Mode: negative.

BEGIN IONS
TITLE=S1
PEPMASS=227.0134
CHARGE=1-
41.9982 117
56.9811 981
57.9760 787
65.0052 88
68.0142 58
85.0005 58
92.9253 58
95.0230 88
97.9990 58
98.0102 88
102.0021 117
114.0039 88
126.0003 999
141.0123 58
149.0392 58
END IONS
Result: Ion C8H7N2O4S-, likely [M-H]- of C8H8N2O4S; structure open. (p = 0.94). Eluted at 201 s.
Assigned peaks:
  141.0123 C5H5N2OS- loss of C3H2O3
  126.0003 C5H4NOS- loss of C3H3NO3
  102.0021 C3H4NOS- loss of C5H3NO3
  68.0142 C3H2NO- loss of C5H5NO3S
  57.9760 CNS- loss of C7H7NO4
  56.9811 C2HS- loss of C6H6N2O4
  41.9982 CNO- loss of C7H7NO3S

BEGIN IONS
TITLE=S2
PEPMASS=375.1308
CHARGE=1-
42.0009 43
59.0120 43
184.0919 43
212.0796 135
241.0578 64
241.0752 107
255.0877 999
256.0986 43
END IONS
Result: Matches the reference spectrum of Riboflavin. Formula C17H20N4O6, ion [M-H]-, structure [nH]1c(=O)nc2n(CC(O)C(O)C(O)CO)c3cc(C)c(C)cc3nc-2c1=O. Eluted at 208 s.

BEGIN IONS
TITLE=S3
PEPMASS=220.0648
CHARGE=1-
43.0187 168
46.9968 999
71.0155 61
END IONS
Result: Ion formula C8H14NO4S-; adduct and structure open. (p = 0.96). Eluted at 210 s.
Assigned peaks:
  71.0155 C3H3O2- loss of C5H11NO2S
  46.9968 CH3S- loss of C7H11NO4
  43.0187 C2H3O- loss of C6H11NO3S

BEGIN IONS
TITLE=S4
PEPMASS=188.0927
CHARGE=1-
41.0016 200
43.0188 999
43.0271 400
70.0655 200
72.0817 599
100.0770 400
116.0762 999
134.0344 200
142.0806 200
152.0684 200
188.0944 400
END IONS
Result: Ion C8H14NO4-, likely [M-H]- of C8H15NO4; structure open. Class: Carboxylic acids and derivatives. (p = 0.94). Eluted at 216 s.
Assigned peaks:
  188.0944 C8H14NO4- (precursor)
  100.0770 C5H10NO- loss of C3H4O3
  72.0817 C4H10N- loss of C4H4O4
  70.0655 C4H8N- loss of C4H6O4
  43.0188 C2H3O- loss of C6H11NO3
  41.0016 C2HO- loss of C6H13NO3

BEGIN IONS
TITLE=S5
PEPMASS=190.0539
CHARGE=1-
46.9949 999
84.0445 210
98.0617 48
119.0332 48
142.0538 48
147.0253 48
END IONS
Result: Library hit: N-acetyl-dl-methionine; C7H13NO3S; [M-H]-; O=C(O)C(CCSC)NC(C)=O. Eluted at 219 s.
Assigned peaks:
  98.0617 C5H8NO- loss of C2H4O2S
  84.0445 C4H6NO- loss of C3H6O2S
  46.9949 CH3S- loss of C6H9NO3

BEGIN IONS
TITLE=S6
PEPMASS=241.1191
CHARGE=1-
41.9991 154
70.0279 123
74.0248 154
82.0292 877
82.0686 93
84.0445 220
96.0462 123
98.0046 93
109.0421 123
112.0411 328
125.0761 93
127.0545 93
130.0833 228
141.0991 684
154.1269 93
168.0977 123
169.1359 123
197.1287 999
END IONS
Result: Ion formula C11H17N2O4-; adduct and structure open. (p = 1.00). Eluted at 221 s.
Assigned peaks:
  197.1287 C10H17N2O2- loss of CO2
  169.1359 C9H17N2O- loss of C2O3
  127.0545 C10H7- loss of CH10N2O4
  112.0411 C5H6NO2- loss of C6H11NO2
  109.0421 C5H5N2O- loss of C6H12O3
  96.0462 C5H6NO- loss of C6H11NO3
  84.0445 C4H6NO- loss of C7H11NO3
  82.0292 C4H4NO- loss of C7H13NO3
  74.0248 C2H4NO2- loss of C9H13NO2
  41.9991 CNO- loss of C10H17NO3

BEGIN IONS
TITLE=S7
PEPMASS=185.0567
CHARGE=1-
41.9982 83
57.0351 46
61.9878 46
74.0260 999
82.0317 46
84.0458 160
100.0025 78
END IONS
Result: Ion formula C7H9N2O4-; adduct and structure open. (p = 0.98). Eluted at 223 s.
Assigned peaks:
  100.0025 C3H2NO3- loss of C4H7NO
  84.0458 C4H6NO- loss of C3H3NO3
  74.0260 C2H4NO2- loss of C5H5NO2
  57.0351 C3H5O- loss of C4H4N2O3
  41.9982 CNO- loss of C6H9NO3

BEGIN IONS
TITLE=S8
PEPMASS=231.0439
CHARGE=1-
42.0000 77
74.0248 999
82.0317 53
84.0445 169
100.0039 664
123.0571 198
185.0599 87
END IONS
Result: Ion C8H11N2O4S-, likely [M-H]- of C8H12N2O4S; structure open. (p = 0.96). Eluted at 223 s.
Assigned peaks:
  123.0571 C6H7N2O- loss of C2H4O3S
  100.0039 C3H2NO3- loss of C5H9NOS
  84.0445 C4H6NO- loss of C4H5NO3S
  74.0248 C2H4NO2- loss of C6H7NO2S
  42.0000 CNO- loss of C7H11NO3S

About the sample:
Organism or sample type: Homo sapiens
MS platform: ABI Sciex 6600 TripleTOF
Preparation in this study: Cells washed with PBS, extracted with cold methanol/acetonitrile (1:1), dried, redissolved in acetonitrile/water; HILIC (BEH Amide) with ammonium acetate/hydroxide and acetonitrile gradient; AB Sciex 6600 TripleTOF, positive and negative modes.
Genotype: circLARP2 knockout
Strain: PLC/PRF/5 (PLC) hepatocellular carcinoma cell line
Material: Cultured cells
This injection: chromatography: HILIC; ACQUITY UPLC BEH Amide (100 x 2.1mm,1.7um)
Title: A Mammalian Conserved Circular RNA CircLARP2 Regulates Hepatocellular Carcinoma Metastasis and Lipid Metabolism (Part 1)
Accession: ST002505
